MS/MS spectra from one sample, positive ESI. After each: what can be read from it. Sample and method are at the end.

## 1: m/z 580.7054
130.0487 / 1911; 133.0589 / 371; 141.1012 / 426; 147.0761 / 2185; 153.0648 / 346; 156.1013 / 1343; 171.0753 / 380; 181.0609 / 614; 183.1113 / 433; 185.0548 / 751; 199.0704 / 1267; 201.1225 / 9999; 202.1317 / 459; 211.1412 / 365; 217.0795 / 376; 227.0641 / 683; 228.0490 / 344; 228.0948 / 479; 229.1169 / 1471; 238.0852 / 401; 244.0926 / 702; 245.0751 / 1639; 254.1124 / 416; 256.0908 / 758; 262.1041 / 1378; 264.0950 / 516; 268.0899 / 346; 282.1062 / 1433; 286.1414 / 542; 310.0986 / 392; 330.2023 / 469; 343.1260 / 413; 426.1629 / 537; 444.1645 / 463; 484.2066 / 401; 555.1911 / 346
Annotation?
No annotation. Retention 79 s.

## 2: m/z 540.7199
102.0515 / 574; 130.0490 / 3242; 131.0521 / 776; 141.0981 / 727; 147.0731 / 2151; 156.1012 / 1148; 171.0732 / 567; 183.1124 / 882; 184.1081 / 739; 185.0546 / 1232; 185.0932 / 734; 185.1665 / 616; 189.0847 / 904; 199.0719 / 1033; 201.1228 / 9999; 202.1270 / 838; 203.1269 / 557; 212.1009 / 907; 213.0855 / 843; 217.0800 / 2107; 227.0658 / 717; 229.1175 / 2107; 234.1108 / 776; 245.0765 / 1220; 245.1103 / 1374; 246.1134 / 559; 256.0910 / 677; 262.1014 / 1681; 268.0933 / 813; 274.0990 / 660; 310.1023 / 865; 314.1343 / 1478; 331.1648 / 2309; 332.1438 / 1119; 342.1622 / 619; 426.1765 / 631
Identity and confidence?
Not annotated. Retention 95 s.

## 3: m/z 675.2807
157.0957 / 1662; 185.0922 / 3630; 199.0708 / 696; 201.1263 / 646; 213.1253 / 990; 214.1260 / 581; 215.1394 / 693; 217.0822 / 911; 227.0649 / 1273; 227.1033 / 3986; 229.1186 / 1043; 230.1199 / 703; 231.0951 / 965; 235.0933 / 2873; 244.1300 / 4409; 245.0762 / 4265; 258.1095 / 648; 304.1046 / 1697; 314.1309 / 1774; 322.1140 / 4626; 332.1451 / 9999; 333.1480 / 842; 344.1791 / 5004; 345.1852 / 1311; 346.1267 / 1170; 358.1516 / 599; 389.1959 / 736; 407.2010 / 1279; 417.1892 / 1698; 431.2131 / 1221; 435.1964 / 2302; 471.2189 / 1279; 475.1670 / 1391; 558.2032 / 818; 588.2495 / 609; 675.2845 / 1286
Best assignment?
Ion C27H43N6O14+, likely [M+H]+ of C27H42N6O14; structure open. Estimated probability 0.92. Retention 119 s.
Peak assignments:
  m/z 157.0957 C7H13N2O2+
  m/z 185.0922 C8H13N2O3+
  m/z 201.1263 C14H17O+
  m/z 213.1253 C15H17O+
  m/z 215.1394 C10H19N2O3+
  m/z 344.1791 C15H26N3O6+
  m/z 475.1670 C18H27N4O11+
  m/z 558.2032 C22H32N5O12+
  m/z 588.2495 C24H38N5O12+ loss of C3H5NO2
  m/z 675.2845 C27H43N6O14+ precursor

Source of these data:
Source: Staphylococcus aureus
Instrument: impact
This injection: time: 1.0 h; method: positive polarity, MS2; strain: LAC; medium: CA-MHB
Dataset: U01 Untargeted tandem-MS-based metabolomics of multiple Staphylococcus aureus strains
